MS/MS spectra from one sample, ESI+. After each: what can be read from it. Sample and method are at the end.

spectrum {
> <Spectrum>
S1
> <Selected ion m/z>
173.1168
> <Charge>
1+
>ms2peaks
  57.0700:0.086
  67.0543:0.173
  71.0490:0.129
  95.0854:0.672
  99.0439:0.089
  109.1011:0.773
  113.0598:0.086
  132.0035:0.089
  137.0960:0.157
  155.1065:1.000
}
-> C9H17O3+; most likely C9H16O3 as [M+H]+. No structure assigned. Estimated probability 0.91. Elutes at 601 s.
Annotated peaks: m/z 155.1065 C9H15O2+ loss of H2O; m/z 137.0960 C9H13O+ loss of 2 H2O; m/z 113.0598 C6H9O2+ loss of C3H8O; m/z 109.1011 C8H13+ loss of CH2O2 + H2O; m/z 99.0439 C5H7O2+ loss of C4H10O; m/z 95.0854 C7H11+ loss of C2H6O3; m/z 71.0490 C4H7O+; m/z 67.0543 C5H7+; m/z 57.0700 C4H9+

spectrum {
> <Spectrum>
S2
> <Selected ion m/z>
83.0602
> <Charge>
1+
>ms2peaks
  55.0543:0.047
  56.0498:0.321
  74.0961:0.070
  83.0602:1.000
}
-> C4H7N2+; most likely C4H6N2 as [M+H]+. No structure assigned. Estimated probability 0.97. Elutes at 630 s.
Ranked candidates for C4H6N2 [M+H]+: Fomepizole, Cc1cn[nH]c1: 38%; 4-methylimidazole, Cc1cnc[nH]1: 7%; not listed: 55%
Annotated peaks: m/z 83.0602 C4H7N2+ precursor; m/z 56.0498 C3H6N+ loss of HCN

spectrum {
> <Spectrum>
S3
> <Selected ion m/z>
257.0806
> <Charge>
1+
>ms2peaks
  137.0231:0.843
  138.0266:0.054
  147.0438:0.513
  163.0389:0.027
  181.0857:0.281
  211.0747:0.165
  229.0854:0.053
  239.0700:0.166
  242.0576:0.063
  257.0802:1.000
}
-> C15H13O4+; most likely C15H12O4 as [M+H]+. No structure assigned. Estimated probability 0.85. Elutes at 654 s.
Ranked candidates for C15H12O4 [M+H]+: isoliquiritigenin, O=C(C=Cc1ccc(O)cc1)c1ccc(O)cc1O: 24%; Liquiritigenin, O=C1CC(c2ccc(O)cc2)Oc2cc(O)ccc21: 11%; O=C1C(=C2C=CC(O)=CC2)COc2cc(O)ccc21: 8%; 2-Dehydro-O-desmethylangolensin, C=C(C(=O)c1ccc(O)cc1O)c1ccc(O)cc1: 4%; not listed: 53%
Annotated peaks: m/z 257.0802 C15H13O4+ precursor; m/z 239.0700 C15H11O3+ loss of H2O; m/z 229.0854 C14H13O3+ loss of CO; m/z 211.0747 C14H11O2+ loss of CH2O2; m/z 147.0438 C9H7O2+; m/z 137.0231 C7H5O3+

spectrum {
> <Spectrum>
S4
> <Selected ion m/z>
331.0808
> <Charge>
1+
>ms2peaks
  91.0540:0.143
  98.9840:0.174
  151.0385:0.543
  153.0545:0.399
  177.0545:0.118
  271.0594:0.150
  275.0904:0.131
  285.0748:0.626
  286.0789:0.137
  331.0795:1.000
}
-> The ion is C17H15O7+. Estimated probability 0.99. Elutes at 599 s.
Annotated peaks: m/z 331.0795 C17H15O7+ precursor; m/z 285.0748 C16H13O5+ loss of CH2O2; m/z 275.0904 C15H15O5+ loss of C2O2; m/z 271.0594 C15H11O5+ loss of C2H4O2; m/z 177.0545 C10H9O3+; m/z 153.0545 C8H9O3+; m/z 151.0385 C8H7O3+; m/z 91.0540 C7H7+

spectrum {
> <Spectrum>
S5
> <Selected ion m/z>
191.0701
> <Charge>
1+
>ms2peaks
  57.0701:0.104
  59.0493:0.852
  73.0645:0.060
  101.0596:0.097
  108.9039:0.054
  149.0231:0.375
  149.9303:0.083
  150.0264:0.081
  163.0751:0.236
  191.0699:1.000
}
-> The ion is C11H11O3+. Estimated probability 0.97. Elutes at 650 s.
Annotated peaks: m/z 191.0699 C11H11O3+ precursor; m/z 163.0751 C10H11O2+ loss of CO; m/z 149.0231 C8H5O3+ loss of C3H6; m/z 59.0493 C3H7O+

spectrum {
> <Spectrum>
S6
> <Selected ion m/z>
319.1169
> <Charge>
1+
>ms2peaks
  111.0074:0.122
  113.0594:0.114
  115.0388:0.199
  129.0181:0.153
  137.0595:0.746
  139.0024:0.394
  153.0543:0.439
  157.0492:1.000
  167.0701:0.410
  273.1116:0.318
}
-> C17H19O6+; most likely C17H18O6 as [M+H]+. No structure assigned. Estimated probability 0.99. Elutes at 622 s.
Annotated peaks: m/z 273.1116 C16H17O4+ loss of CH2O2; m/z 167.0701 C9H11O3+; m/z 157.0492 C7H9O4+; m/z 153.0543 C8H9O3+; m/z 137.0595 C8H9O2+; m/z 129.0181 C5H5O4+; m/z 115.0388 C5H7O3+; m/z 113.0594 C6H9O2+; m/z 111.0074 C5H3O3+

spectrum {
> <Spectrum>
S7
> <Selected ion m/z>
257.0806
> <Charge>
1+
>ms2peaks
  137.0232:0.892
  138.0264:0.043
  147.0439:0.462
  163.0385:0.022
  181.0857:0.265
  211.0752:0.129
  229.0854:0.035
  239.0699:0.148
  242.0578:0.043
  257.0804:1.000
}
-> C15H13O4+; most likely C15H12O4 as [M+H]+. No structure assigned. Estimated probability 0.85. Elutes at 643 s.
Ranked candidates for C15H12O4 [M+H]+: isoliquiritigenin, O=C(C=Cc1ccc(O)cc1)c1ccc(O)cc1O: 24%; Liquiritigenin, O=C1CC(c2ccc(O)cc2)Oc2cc(O)ccc21: 11%; O=C1C(=C2C=CC(O)=CC2)COc2cc(O)ccc21: 8%; 2-Dehydro-O-desmethylangolensin, C=C(C(=O)c1ccc(O)cc1O)c1ccc(O)cc1: 4%; not listed: 53%
Annotated peaks: m/z 257.0804 C15H13O4+ precursor; m/z 239.0699 C15H11O3+ loss of H2O; m/z 211.0752 C14H11O2+ loss of CH2O2; m/z 147.0439 C9H7O2+; m/z 137.0232 C7H5O3+

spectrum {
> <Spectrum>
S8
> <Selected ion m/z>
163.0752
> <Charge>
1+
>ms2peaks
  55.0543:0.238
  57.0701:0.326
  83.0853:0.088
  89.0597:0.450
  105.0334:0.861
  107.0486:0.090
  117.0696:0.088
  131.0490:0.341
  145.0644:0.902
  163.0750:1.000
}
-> The ion is C10H11O2+. Estimated probability 1.00. Elutes at 634 s.
Annotated peaks: m/z 163.0750 C10H11O2+ precursor; m/z 145.0644 C10H9O+ loss of H2O; m/z 131.0490 C9H7O+ loss of CH4O; m/z 117.0696 C9H9+ loss of CH2O2; m/z 107.0486 C7H7O+ loss of C3H4O; m/z 105.0334 C7H5O+ loss of C3H6O; m/z 55.0543 C4H7+

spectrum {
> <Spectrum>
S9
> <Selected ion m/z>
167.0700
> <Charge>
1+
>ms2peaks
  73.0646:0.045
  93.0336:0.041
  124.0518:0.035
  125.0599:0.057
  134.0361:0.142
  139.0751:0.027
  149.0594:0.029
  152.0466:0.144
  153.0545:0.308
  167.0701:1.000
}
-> The ion is C9H11O3+. Estimated probability 1.00. Elutes at 632 s.
Annotated peaks: m/z 167.0701 C9H11O3+ precursor; m/z 153.0545 C8H9O3+ loss of CH2; m/z 152.0466 C8H8O3+•; m/z 149.0594 C9H9O2+ loss of H2O; m/z 139.0751 C8H11O2+ loss of CO; m/z 134.0361 C8H6O2+•; m/z 125.0599 C7H9O2+ loss of C2H2O; m/z 124.0518 C7H8O2+•; m/z 93.0336 C6H5O+ loss of C3H6O2

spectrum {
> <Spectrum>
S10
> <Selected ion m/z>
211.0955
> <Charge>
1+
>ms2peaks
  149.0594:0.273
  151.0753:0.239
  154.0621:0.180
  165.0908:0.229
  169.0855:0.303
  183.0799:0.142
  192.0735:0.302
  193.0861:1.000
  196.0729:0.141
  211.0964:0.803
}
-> C11H15O4+; most likely C11H14O4 as [M+H]+. No structure assigned. Estimated probability 1.00. Elutes at 599 s.
Ranked candidates for C11H14O4 [M+H]+: Methylxanthoxylin, COc1cc(OC)c(C(C)=O)c(O)c1C: 23%; Bancroftinone, COc1cc(O)c(C(C)=O)c(OC)c1C: 9%; 2',4',6'-Trimethoxyacetophenone, COc1cc(OC)c(C(C)=O)c(OC)c1: 7%; 1-(2,6-dihydroxy-4-methoxy-3,5-dimethylphenyl)ethanone, COc1c(C)c(O)c(C(C)=O)c(O)c1C: 3%; 1-(2-hydroxy-3,6-dimethoxy-4-methylphenyl)ethanone, COc1cc(C)c(OC)c(O)c1C(C)=O: 3%; not listed: 55%
Annotated peaks: m/z 211.0964 C11H15O4+ precursor; m/z 196.0729 C10H12O4+•; m/z 193.0861 C11H13O3+ loss of H2O; m/z 169.0855 C9H13O3+ loss of C2H2O; m/z 165.0908 C10H13O2+ loss of CH2O2; m/z 154.0621 C8H10O3+•; m/z 151.0753 C9H11O2+ loss of C2H4O2; m/z 149.0594 C9H9O2+ loss of C2H6O2

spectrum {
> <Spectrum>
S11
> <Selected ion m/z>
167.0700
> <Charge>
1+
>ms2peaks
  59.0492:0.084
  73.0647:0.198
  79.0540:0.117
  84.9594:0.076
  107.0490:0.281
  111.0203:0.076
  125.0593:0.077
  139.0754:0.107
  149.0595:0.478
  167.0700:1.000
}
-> The ion is C9H11O3+. Estimated probability 1.00. Elutes at 592 s.
Annotated peaks: m/z 167.0700 C9H11O3+ precursor; m/z 149.0595 C9H9O2+ loss of H2O; m/z 139.0754 C8H11O2+ loss of CO; m/z 125.0593 C7H9O2+ loss of C2H2O; m/z 107.0490 C7H7O+ loss of C2H4O2; m/z 79.0540 C6H7+ loss of C3H4O3; m/z 59.0492 C3H7O+

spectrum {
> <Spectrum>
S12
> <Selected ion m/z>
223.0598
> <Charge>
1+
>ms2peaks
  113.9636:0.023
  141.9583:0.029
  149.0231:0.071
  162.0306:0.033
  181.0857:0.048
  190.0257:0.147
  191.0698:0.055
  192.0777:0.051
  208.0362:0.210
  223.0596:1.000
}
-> C11H11O5+; most likely C11H10O5 as [M+H]+. No structure assigned. Estimated probability 1.00. Elutes at 631 s.
Annotated peaks: m/z 223.0596 C11H11O5+ precursor; m/z 208.0362 C10H8O5+•; m/z 190.0257 C10H6O4+•; m/z 162.0306 C9H6O3+•; m/z 149.0231 C8H5O3+ loss of C3H6O2

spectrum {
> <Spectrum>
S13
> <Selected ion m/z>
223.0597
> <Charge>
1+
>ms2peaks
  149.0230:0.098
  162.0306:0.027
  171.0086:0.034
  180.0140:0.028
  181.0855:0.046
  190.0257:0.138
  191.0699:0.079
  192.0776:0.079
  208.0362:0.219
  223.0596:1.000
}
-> C11H11O5+; most likely C11H10O5 as [M+H]+. No structure assigned. Estimated probability 1.00. Elutes at 621 s.
Annotated peaks: m/z 223.0596 C11H11O5+ precursor; m/z 208.0362 C10H8O5+•; m/z 190.0257 C10H6O4+•; m/z 162.0306 C9H6O3+•; m/z 149.0230 C8H5O3+ loss of C3H6O2

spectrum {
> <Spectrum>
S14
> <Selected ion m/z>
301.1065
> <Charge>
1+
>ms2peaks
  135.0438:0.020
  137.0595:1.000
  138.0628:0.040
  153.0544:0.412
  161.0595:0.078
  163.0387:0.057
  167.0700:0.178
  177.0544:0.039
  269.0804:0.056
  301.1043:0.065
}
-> The ion is C17H17O5+. Estimated probability 1.00. Elutes at 616 s.
Annotated peaks: m/z 301.1043 C17H17O5+ precursor; m/z 269.0804 C16H13O4+ loss of CH4O; m/z 167.0700 C9H11O3+; m/z 163.0387 C9H7O3+; m/z 161.0595 C10H9O2+; m/z 153.0544 C8H9O3+; m/z 137.0595 C8H9O2+

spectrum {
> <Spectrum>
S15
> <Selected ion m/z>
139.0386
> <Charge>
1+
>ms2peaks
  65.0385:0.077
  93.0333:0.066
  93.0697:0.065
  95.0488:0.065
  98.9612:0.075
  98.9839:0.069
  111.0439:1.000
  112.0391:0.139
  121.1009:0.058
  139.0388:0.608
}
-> The ion is C7H7O3+. May be an in-source fragment. Estimated probability 1.00. Elutes at 611 s.
Annotated peaks: m/z 139.0388 C7H7O3+ precursor; m/z 111.0439 C6H7O2+ loss of CO; m/z 95.0488 C6H7O+ loss of CO2; m/z 93.0333 C6H5O+ loss of CH2O2; m/z 65.0385 C5H5+ loss of C2H2O3

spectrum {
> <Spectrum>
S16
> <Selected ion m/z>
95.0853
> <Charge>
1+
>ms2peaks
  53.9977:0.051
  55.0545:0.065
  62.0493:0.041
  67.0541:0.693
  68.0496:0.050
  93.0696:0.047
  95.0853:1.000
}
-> The ion is C7H11+. Estimated probability 1.00. Elutes at 610 s.
Annotated peaks: m/z 95.0853 C7H11+ precursor; m/z 67.0541 C5H7+ loss of C2H4; m/z 55.0545 C4H7+ loss of C3H4

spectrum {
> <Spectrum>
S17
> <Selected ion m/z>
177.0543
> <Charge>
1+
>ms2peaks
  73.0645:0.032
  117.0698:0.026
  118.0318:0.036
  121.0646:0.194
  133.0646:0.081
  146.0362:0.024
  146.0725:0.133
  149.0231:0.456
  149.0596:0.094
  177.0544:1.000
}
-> The ion is C10H9O3+. May be an in-source fragment. Estimated probability 0.98. Elutes at 598 s.
Annotated peaks: m/z 177.0544 C10H9O3+ precursor; m/z 149.0596 C9H9O2+ loss of CO; m/z 149.0231 C8H5O3+ loss of C2H4; m/z 133.0646 C9H9O+ loss of CO2; m/z 121.0646 C8H9O+ loss of C2O2

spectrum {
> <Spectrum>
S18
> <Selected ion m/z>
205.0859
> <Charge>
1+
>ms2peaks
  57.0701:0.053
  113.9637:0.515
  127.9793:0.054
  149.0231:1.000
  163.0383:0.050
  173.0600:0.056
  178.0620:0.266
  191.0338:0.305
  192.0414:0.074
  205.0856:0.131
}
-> The ion is C12H13O3+. Estimated probability 0.94. Elutes at 653 s.
Ranked candidates for C12H14O4 [M+H-H2O]+: Diethyl phthalate, CCOC(=O)c1ccccc1C(=O)OCC: 25%; Monobutyl phthalate, CCCCOC(=O)c1ccccc1C(=O)O: 7%; not listed: 68%
Annotated peaks: m/z 205.0856 C12H13O3+ precursor; m/z 178.0620 C10H10O3+•; m/z 173.0600 C11H9O2+ loss of CH4O; m/z 163.0383 C9H7O3+ loss of C3H6; m/z 149.0231 C8H5O3+ loss of C4H8; m/z 57.0701 C4H9+

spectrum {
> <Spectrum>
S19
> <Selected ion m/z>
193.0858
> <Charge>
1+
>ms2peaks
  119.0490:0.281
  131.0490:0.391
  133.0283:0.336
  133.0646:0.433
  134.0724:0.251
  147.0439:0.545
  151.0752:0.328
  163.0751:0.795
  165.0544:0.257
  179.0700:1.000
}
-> The ion is C11H13O3+. Estimated probability 0.99. Elutes at 625 s.
Annotated peaks: m/z 179.0700 C10H11O3+ loss of CH2; m/z 165.0544 C9H9O3+ loss of C2H4; m/z 163.0751 C10H11O2+ loss of CH2O; m/z 151.0752 C9H11O2+ loss of C2H2O; m/z 147.0439 C9H7O2+ loss of C2H6O; m/z 134.0724 C9H10O+•; m/z 133.0646 C9H9O+ loss of C2H4O2; m/z 133.0283 C8H5O2+ loss of C3H8O; m/z 131.0490 C9H7O+ loss of C2H6O2; m/z 119.0490 C8H7O+ loss of C3H6O2

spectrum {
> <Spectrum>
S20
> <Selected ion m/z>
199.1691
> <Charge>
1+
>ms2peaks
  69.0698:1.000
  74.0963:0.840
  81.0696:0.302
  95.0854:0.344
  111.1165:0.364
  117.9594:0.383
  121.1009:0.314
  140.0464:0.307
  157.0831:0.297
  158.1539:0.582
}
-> C12H23O2+; most likely C12H22O2 as [M+H]+. No structure assigned. Estimated probability 0.92. Elutes at 632 s.
Annotated peaks: m/z 121.1009 C9H13+ loss of C3H10O2; m/z 111.1165 C8H15+ loss of C4H8O2; m/z 95.0854 C7H11+; m/z 81.0696 C6H9+; m/z 69.0698 C5H9+

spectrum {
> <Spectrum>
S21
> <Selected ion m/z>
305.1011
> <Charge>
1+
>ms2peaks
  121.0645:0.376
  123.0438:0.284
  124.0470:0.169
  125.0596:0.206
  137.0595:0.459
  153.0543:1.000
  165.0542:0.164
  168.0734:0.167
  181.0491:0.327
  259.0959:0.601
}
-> The ion is C16H17O6+. Estimated probability 0.98. Elutes at 616 s.
Annotated peaks: m/z 259.0959 C15H15O4+ loss of CH2O2; m/z 181.0491 C9H9O4+; m/z 165.0542 C9H9O3+; m/z 153.0543 C8H9O3+; m/z 137.0595 C8H9O2+; m/z 125.0596 C7H9O2+; m/z 123.0438 C7H7O2+; m/z 121.0645 C8H9O+

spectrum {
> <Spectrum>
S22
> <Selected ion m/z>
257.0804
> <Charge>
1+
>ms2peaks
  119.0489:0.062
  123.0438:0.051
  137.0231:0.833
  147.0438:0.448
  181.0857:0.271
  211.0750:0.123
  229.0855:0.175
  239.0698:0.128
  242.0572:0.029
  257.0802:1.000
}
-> The ion is C15H13O4+. Estimated probability 0.99. Elutes at 623 s.
Annotated peaks: m/z 257.0802 C15H13O4+ precursor; m/z 239.0698 C15H11O3+ loss of H2O; m/z 229.0855 C14H13O3+ loss of CO; m/z 211.0750 C14H11O2+ loss of CH2O2; m/z 147.0438 C9H7O2+; m/z 137.0231 C7H5O3+; m/z 123.0438 C7H7O2+; m/z 119.0489 C8H7O+

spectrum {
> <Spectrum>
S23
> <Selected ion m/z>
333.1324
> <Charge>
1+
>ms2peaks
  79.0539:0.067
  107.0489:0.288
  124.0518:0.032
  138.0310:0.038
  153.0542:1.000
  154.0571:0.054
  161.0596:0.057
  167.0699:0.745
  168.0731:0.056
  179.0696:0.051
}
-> The ion is C18H21O6+. Estimated probability 0.93. Elutes at 608 s.
Annotated peaks: m/z 179.0696 C10H11O3+; m/z 167.0699 C9H11O3+; m/z 161.0596 C10H9O2+; m/z 153.0542 C8H9O3+; m/z 107.0489 C7H7O+; m/z 79.0539 C6H7+

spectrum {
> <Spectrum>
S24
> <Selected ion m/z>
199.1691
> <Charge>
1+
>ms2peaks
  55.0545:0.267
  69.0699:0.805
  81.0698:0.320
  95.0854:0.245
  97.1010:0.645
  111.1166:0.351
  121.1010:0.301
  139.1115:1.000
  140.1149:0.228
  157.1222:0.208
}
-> The ion is C12H23O2+. Estimated probability 1.00. Elutes at 620 s.
Annotated peaks: m/z 157.1222 C9H17O2+ loss of C3H6; m/z 139.1115 C9H15O+ loss of C3H8O; m/z 121.1010 C9H13+ loss of C3H10O2; m/z 111.1166 C8H15+ loss of C4H8O2; m/z 97.1010 C7H13+; m/z 95.0854 C7H11+; m/z 81.0698 C6H9+; m/z 69.0699 C5H9+; m/z 55.0545 C4H7+

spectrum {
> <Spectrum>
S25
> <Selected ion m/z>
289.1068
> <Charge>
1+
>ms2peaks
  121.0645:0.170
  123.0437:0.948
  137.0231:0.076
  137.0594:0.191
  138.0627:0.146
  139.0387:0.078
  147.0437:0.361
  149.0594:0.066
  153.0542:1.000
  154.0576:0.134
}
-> C16H17O5+; most likely C16H16O5 as [M+H]+. No structure assigned. Estimated probability 0.94. Elutes at 605 s.
Annotated peaks: m/z 153.0542 C8H9O3+; m/z 149.0594 C9H9O2+; m/z 147.0437 C9H7O2+; m/z 139.0387 C7H7O3+; m/z 137.0594 C8H9O2+; m/z 137.0231 C7H5O3+; m/z 123.0437 C7H7O2+; m/z 121.0645 C8H9O+

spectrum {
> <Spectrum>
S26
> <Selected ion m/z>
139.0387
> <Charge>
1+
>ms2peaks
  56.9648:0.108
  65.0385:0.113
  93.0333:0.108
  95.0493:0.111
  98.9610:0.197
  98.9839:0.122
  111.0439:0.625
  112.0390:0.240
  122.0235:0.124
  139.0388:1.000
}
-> The ion is C7H7O3+. May be an in-source fragment. Estimated probability 1.00. Elutes at 591 s.
Annotated peaks: m/z 139.0388 C7H7O3+ precursor; m/z 111.0439 C6H7O2+ loss of CO; m/z 95.0493 C6H7O+ loss of CO2; m/z 93.0333 C6H5O+ loss of CH2O2; m/z 65.0385 C5H5+ loss of C2H2O3

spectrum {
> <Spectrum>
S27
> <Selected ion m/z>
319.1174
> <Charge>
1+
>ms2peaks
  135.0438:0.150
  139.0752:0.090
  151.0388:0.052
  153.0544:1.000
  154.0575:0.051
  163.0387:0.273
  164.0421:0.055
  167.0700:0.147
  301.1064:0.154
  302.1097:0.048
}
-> C17H19O6+; most likely C17H18O6 as [M+H]+. No structure assigned. Estimated probability 0.99. Elutes at 609 s.
Ranked candidates for C17H18O6 [M+H]+: COc1ccc(C2COc3c(ccc(O)c3OC)C2)c(O)c1O: 20%; COc1cc(O)c(O)cc1C1COc2c(ccc(OC)c2O)C1: 4%; not listed: 76%
Annotated peaks: m/z 301.1064 C17H17O5+ loss of H2O; m/z 167.0700 C9H11O3+; m/z 163.0387 C9H7O3+; m/z 153.0544 C8H9O3+; m/z 151.0388 C8H7O3+; m/z 139.0752 C8H11O2+; m/z 135.0438 C8H7O2+

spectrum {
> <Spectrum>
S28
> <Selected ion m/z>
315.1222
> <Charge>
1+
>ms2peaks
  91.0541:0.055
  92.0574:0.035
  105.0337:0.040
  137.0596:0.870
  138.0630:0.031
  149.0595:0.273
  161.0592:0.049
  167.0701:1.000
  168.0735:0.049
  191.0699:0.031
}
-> C18H19O5+; most likely C18H18O5 as [M+H]+. No structure assigned. Estimated probability 0.90. Elutes at 642 s.
Annotated peaks: m/z 167.0701 C9H11O3+; m/z 161.0592 C10H9O2+; m/z 149.0595 C9H9O2+; m/z 137.0596 C8H9O2+; m/z 91.0541 C7H7+

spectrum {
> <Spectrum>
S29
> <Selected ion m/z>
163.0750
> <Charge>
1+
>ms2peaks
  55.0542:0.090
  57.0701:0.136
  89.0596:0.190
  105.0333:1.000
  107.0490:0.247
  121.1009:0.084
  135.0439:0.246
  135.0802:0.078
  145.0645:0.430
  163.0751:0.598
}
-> The ion is C10H11O2+. May be an in-source fragment. Estimated probability 1.00. Elutes at 604 s.
Annotated peaks: m/z 163.0751 C10H11O2+ precursor; m/z 145.0645 C10H9O+ loss of H2O; m/z 135.0802 C9H11O+ loss of CO; m/z 135.0439 C8H7O2+ loss of C2H4; m/z 107.0490 C7H7O+ loss of C3H4O; m/z 105.0333 C7H5O+ loss of C3H6O; m/z 55.0542 C4H7+

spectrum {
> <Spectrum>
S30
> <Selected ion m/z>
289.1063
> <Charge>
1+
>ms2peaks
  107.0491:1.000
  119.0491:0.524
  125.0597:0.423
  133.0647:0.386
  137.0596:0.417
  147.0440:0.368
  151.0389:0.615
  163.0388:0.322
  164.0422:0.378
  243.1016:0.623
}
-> C16H17O5+; most likely C16H16O5 as [M+H]+. No structure assigned. Estimated probability 0.93. Elutes at 595 s.
Annotated peaks: m/z 243.1016 C15H15O3+ loss of CH2O2; m/z 163.0388 C9H7O3+; m/z 151.0389 C8H7O3+; m/z 147.0440 C9H7O2+; m/z 137.0596 C8H9O2+; m/z 133.0647 C9H9O+; m/z 125.0597 C7H9O2+; m/z 119.0491 C8H7O+; m/z 107.0491 C7H7O+

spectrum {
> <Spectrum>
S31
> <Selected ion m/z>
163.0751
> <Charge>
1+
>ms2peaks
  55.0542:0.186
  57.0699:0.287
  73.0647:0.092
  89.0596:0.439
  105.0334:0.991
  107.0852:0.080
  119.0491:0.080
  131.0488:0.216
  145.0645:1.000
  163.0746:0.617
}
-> The ion is C10H11O2+. Estimated probability 1.00. Elutes at 645 s.
Annotated peaks: m/z 163.0746 C10H11O2+ precursor; m/z 145.0645 C10H9O+ loss of H2O; m/z 131.0488 C9H7O+ loss of CH4O; m/z 119.0491 C8H7O+ loss of C2H4O; m/z 107.0852 C8H11+ loss of C2O2; m/z 105.0334 C7H5O+ loss of C3H6O; m/z 55.0542 C4H7+

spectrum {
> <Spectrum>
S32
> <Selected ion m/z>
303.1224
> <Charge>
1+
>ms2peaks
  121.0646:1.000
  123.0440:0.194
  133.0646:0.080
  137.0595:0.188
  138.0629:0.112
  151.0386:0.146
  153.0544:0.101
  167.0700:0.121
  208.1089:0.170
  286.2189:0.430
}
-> C17H19O5+; most likely C17H18O5 as [M+H]+. No structure assigned. Estimated probability 0.97. Elutes at 630 s.
Ranked candidates for C17H18O5 [M+H]+: Odoratol, COc1ccc(CC(O)C(=O)c2ccc(OC)cc2O)cc1: 6%; COc1ccc(C2Oc3cc(OC)ccc3C(O)C2O)cc1: 4%; not listed: 90%
Annotated peaks: m/z 208.1089 C12H16O3+•; m/z 167.0700 C9H11O3+; m/z 153.0544 C8H9O3+; m/z 151.0386 C8H7O3+; m/z 137.0595 C8H9O2+; m/z 133.0646 C9H9O+; m/z 123.0440 C7H7O2+; m/z 121.0646 C8H9O+

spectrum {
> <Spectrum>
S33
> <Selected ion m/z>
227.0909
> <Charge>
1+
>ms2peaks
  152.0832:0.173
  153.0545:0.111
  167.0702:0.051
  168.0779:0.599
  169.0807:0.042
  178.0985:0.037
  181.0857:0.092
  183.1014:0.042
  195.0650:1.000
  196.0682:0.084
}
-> The ion is C11H15O5+. Estimated probability 1.00. Elutes at 611 s.
Annotated peaks: m/z 195.0650 C10H11O4+ loss of CH4O; m/z 183.1014 C10H15O3+ loss of CO2; m/z 181.0857 C10H13O3+ loss of CH2O2; m/z 168.0779 C9H12O3+•; m/z 167.0702 C9H11O3+ loss of C2H4O2; m/z 153.0545 C8H9O3+ loss of C3H6O2; m/z 152.0832 C9H12O2+•

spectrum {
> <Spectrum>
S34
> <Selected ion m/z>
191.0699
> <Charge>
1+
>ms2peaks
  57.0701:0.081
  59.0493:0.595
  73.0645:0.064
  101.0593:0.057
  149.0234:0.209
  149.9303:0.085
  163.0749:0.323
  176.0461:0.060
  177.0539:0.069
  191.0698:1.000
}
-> The ion is C11H11O3+. Estimated probability 0.97. Elutes at 600 s.
Annotated peaks: m/z 191.0698 C11H11O3+ precursor; m/z 177.0539 C10H9O3+ loss of CH2; m/z 176.0461 C10H8O3+•; m/z 163.0749 C10H11O2+ loss of CO; m/z 149.0234 C8H5O3+ loss of C3H6; m/z 59.0493 C3H7O+

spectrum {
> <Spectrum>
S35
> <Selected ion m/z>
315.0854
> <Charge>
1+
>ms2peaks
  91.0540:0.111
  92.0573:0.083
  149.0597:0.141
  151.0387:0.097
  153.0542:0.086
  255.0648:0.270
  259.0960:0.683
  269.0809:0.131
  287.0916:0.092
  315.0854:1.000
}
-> C17H15O6+; most likely C17H14O6 as [M+H]+. No structure assigned. Estimated probability 0.95. Elutes at 624 s.
Annotated peaks: m/z 315.0854 C17H15O6+ precursor; m/z 287.0916 C16H15O5+ loss of CO; m/z 269.0809 C16H13O4+ loss of CH2O2; m/z 259.0960 C15H15O4+ loss of C2O2; m/z 255.0648 C15H11O4+ loss of C2H4O2; m/z 153.0542 C8H9O3+; m/z 151.0387 C8H7O3+; m/z 149.0597 C9H9O2+; m/z 91.0540 C7H7+

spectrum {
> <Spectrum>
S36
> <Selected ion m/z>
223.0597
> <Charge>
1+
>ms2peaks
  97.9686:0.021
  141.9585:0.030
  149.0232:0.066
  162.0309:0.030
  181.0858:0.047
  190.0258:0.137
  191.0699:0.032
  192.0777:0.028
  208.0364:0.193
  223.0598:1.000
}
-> C11H11O5+; most likely C11H10O5 as [M+H]+. No structure assigned. Estimated probability 1.00. Elutes at 642 s.
Annotated peaks: m/z 223.0598 C11H11O5+ precursor; m/z 208.0364 C10H8O5+•; m/z 190.0258 C10H6O4+•; m/z 162.0309 C9H6O3+•; m/z 149.0232 C8H5O3+ loss of C3H6O2

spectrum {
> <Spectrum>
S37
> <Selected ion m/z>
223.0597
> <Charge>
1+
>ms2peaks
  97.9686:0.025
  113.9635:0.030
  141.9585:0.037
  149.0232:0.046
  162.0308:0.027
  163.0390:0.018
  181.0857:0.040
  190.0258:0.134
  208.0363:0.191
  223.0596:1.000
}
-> C11H11O5+; most likely C11H10O5 as [M+H]+. No structure assigned. Estimated probability 0.99. Elutes at 652 s.
Annotated peaks: m/z 223.0596 C11H11O5+ precursor; m/z 208.0363 C10H8O5+•; m/z 190.0258 C10H6O4+•; m/z 163.0390 C9H7O3+ loss of C2H4O2; m/z 162.0308 C9H6O3+•; m/z 149.0232 C8H5O3+ loss of C3H6O2

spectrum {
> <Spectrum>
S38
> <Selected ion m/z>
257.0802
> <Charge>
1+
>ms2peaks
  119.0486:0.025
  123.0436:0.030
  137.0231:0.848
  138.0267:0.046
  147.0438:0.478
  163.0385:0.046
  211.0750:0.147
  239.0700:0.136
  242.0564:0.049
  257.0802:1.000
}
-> The ion is C15H13O4+. Estimated probability 0.99. Elutes at 605 s.
Annotated peaks: m/z 257.0802 C15H13O4+ precursor; m/z 239.0700 C15H11O3+ loss of H2O; m/z 211.0750 C14H11O2+ loss of CH2O2; m/z 163.0385 C9H7O3+ loss of C6H6O; m/z 147.0438 C9H7O2+; m/z 137.0231 C7H5O3+

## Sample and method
The study covers: Aspergillaceae sp., Meruliaceae sp.
MS platform: Q Exactive Plus
This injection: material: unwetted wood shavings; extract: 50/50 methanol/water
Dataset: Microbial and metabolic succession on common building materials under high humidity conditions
Tags: metabolomics, built environment, wood
MassIVE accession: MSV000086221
